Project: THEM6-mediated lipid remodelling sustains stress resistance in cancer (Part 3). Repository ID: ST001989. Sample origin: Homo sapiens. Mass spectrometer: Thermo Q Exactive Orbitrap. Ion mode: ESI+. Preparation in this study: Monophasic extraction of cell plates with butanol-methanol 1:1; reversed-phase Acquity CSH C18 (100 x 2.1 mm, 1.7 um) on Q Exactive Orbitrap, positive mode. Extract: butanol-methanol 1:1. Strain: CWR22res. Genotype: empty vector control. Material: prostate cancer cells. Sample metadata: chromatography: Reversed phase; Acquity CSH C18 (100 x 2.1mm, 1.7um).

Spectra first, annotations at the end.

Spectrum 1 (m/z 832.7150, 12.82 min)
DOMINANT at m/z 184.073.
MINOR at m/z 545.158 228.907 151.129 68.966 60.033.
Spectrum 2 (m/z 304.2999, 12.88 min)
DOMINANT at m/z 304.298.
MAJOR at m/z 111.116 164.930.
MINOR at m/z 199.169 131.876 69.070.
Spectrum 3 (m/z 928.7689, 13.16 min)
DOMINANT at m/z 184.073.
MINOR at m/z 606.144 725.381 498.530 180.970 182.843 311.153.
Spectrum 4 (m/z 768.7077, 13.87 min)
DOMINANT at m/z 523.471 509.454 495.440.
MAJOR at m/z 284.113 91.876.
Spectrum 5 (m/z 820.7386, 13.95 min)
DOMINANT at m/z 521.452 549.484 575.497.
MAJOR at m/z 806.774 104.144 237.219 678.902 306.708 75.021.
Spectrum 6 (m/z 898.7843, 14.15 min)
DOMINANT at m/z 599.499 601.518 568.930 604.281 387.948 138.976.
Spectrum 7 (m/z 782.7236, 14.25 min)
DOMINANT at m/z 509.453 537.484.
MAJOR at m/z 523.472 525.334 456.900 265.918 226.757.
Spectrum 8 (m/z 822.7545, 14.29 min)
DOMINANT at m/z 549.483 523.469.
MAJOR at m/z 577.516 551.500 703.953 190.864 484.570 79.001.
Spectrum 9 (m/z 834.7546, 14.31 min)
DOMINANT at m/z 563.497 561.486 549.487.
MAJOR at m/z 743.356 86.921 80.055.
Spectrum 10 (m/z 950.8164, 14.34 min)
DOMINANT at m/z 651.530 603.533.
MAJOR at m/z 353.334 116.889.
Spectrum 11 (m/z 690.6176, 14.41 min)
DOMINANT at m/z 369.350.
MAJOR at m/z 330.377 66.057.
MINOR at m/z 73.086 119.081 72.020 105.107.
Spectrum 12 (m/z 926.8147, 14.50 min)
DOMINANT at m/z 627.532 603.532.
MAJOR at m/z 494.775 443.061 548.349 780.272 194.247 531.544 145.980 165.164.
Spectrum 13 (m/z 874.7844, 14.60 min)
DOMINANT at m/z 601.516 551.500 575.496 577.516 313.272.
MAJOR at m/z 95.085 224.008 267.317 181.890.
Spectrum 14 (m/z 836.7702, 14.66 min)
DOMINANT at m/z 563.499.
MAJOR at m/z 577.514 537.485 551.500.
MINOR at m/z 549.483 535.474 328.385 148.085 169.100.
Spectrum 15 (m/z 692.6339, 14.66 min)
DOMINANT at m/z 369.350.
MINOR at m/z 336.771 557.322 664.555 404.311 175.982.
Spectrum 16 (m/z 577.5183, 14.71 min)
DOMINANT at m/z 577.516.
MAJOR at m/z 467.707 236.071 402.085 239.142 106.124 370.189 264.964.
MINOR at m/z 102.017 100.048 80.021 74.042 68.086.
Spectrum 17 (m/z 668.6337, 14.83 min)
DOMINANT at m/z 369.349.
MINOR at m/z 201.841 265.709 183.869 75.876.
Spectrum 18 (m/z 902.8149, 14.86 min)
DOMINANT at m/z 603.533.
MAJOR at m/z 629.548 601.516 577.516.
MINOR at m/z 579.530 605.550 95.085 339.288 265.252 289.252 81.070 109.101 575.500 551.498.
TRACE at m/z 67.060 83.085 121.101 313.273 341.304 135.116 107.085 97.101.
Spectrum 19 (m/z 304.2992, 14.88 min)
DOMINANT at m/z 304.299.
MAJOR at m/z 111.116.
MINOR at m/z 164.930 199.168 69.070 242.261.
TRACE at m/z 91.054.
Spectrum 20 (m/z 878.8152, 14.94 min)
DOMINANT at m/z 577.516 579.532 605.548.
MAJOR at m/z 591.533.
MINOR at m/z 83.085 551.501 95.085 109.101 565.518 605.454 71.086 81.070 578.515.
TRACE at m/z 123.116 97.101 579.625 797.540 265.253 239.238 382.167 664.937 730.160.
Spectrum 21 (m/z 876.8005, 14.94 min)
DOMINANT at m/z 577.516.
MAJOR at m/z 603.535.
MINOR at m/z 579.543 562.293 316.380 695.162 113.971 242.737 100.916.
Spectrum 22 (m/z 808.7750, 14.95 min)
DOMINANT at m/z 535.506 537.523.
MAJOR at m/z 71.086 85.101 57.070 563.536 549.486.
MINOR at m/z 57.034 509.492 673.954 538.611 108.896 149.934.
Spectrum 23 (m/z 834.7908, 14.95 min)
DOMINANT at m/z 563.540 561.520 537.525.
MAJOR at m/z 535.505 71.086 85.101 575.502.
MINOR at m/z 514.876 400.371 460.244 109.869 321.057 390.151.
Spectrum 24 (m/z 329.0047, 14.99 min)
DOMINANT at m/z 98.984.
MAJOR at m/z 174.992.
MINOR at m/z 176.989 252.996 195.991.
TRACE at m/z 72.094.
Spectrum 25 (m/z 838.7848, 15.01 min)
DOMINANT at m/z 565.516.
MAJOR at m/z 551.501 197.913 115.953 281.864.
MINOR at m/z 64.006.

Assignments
1 (832.7150): Level 3: PC O-40:0 | C48H98NO7P | [M+H]+.
Fragment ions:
m/z 184.073 C5H15NO4P+
2 (304.2999): Ion formula C21H38N+; adduct and structure open.
Fragment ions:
m/z 69.070 C5H9+
m/z 111.116 C8H15+
m/z 304.298 precursor
3 (928.7689): [M+H]+ of PC 46:1, C54H106NO8P (rule-based lipid annotation).
Fragment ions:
m/z 184.073 C5H15NO4P+
4 (768.7077): Ion formula C47H94NO6+; adduct and structure open. Likely class: Glycerolipids. (p = 1.00).
Fragment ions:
m/z 495.440 C31H59O4+
m/z 509.454 C32H61O4+
m/z 523.471 C33H63O4+
5 (820.7386): Lipid: TG 48:2 (C51H94O6, [M+NH4]+). Only the total of carbons and double bonds is known.
Fragment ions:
m/z 549.484 C35H65O4+
6 (898.7843): Lipid: TG 54:5 (C57H100O6, [M+NH4]+). Sum composition; the individual chains are not resolved.
Fragment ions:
m/z 599.499 C39H67O4+
m/z 601.518 C39H69O4+
7 (782.7236): Level 3: TG 45:0 | C48H92O6 | [M+NH4]+. Sum composition; the individual chains are not resolved.
Fragment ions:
m/z 509.453 C32H61O4+
m/z 523.472 C33H63O4+
m/z 537.484 C34H65O4+
8 (822.7545): [M+NH4]+ of TG 48:1, C51H96O6 (rule-based lipid annotation). Sum composition; the individual chains are not resolved.
Fragment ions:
m/z 523.469 C33H63O4+
m/z 551.500 C35H67O4+
m/z 577.516 C37H69O4+
9 (834.7546): Lipid: TG 49:2 (C52H96O6, [M+NH4]+). Sum composition; the individual chains are not resolved.
Fragment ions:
m/z 549.487 C35H65O4+
m/z 561.486 C36H65O4+
10 (950.8164): Ion formula probably C61H108NO6+.
Fragment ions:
m/z 603.533 C39H71O4+
m/z 651.530 C43H71O4+
11 (690.6176): [M+NH4]+ of CE 20:4, C47H76O2 (rule-based lipid annotation). The chain is known only by its carbons and double bonds.
Fragment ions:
m/z 369.350 C27H45+
12 (926.8147): triacylglycerol; TG 56:5; C59H104O6; [M+NH4]+.
Fragment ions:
m/z 165.164 C12H21+
m/z 603.532 C39H71O4+
m/z 627.532 C41H71O4+
13 (874.7844): Level 3: TG 52:3 | C55H100O6 | [M+NH4]+. Only the total of carbons and double bonds is known.
Fragment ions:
m/z 95.085 C7H11+
m/z 313.272 C19H37O3+
m/z 551.500 C35H67O4+
m/z 577.516 C37H69O4+
m/z 601.516 C39H69O4+
14 (836.7702): [M+NH4]+ of TG 49:1, C52H98O6 (rule-based lipid annotation). Only the total of carbons and double bonds is known.
Fragment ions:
m/z 169.100 C13H13+
m/z 537.485 C34H65O4+
m/z 551.500 C35H67O4+
m/z 563.499 C36H67O4+
m/z 577.514 C37H69O4+
15 (692.6339): [M+NH4]+ of CE 20:3, C47H78O2 (rule-based lipid annotation).
Fragment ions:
m/z 369.350 C27H45+
16 (577.5183): No confident match or formula.
17 (668.6337): CE 18:1, C45H78O2, [M+NH4]+; cholesteryl ester by its class-specific fragments.
Fragment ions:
m/z 369.349 C27H45+
18 (902.8149): [M+NH4]+ of TG 54:3, C57H104O6 (rule-based lipid annotation).
Fragment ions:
m/z 81.070 C6H9+
m/z 83.085 C6H11+
m/z 95.085 C7H11+
m/z 109.101 C8H13+
m/z 265.252 C18H33O+
m/z 289.252 C20H33O+
m/z 339.288 C21H39O3+
m/z 575.500 C37H67O4+
m/z 577.516 C37H69O4+
m/z 579.530 C37H71O4+
m/z 601.516 C39H69O4+
m/z 603.533 C39H71O4+
m/z 605.550 C39H73O4+
m/z 629.548 C41H73O4+
19 (304.2992): Ion formula C21H38N+; adduct and structure open. (p = 0.97).
Fragment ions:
m/z 69.070 C5H9+
m/z 91.054 C7H7+
m/z 111.116 C8H15+
m/z 304.299 precursor
20 (878.8152): [M+NH4]+ of TG 52:1, C55H104O6 (rule-based lipid annotation). Only the total of carbons and double bonds is known.
Fragment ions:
m/z 71.086 C5H11+
m/z 81.070 C6H9+
m/z 83.085 C6H11+
m/z 95.085 C7H11+
m/z 109.101 C8H13+
m/z 123.116 C9H15+
m/z 551.501 C35H67O4+
m/z 565.518 C36H69O4+
m/z 577.516 C37H69O4+
m/z 578.515 C36H68NO4+
m/z 579.532 C37H71O4+
m/z 591.533 C38H71O4+
m/z 605.548 C39H73O4+
21 (876.8005): triacylglycerol; TG 52:2; C55H102O6; [M+NH4]+.
Fragment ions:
m/z 577.516 C37H69O4+
m/z 603.535 C39H71O4+
22 (808.7750): C51H102NO5+; most likely C51H98O5 as [M+NH4]+. No structure assigned. Likely class: Glycerolipids. (p = 0.96).
Fragment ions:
m/z 57.034 C3H5O+
m/z 57.070 C4H9+
m/z 71.086 C5H11+
m/z 85.101 C6H13+
m/z 509.492 C33H65O3+
m/z 535.506 C35H67O3+
m/z 537.523 C35H69O3+
m/z 563.536 C37H71O3+
23 (834.7908): C53H104NO5+; most likely C53H100O5 as [M+NH4]+. No structure assigned. Likely class: Glycerolipids. (p = 0.93).
Fragment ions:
m/z 71.086 C5H11+
m/z 85.101 C6H13+
m/z 400.371 C28H48O+•
m/z 535.505 C35H67O3+
m/z 537.525 C35H69O3+
m/z 561.520 C37H69O3+
m/z 563.540 C37H71O3+
24 (329.0047): C10H14KN2O4S2+; most likely C10H14N2O4S2 as [M+K]+. No structure assigned. Likely class: Benzene and substituted derivatives.
Fragment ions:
m/z 98.984 C2H4KO2+
m/z 174.992 C5H5NO4S+•
m/z 176.989 C6H6KN2S+
25 (838.7848): triacylglycerol; TG 49:0; C52H100O6; [M+NH4]+. Sum composition; the individual chains are not resolved.
Fragment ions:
m/z 551.501 C35H67O4+
m/z 565.516 C36H69O4+
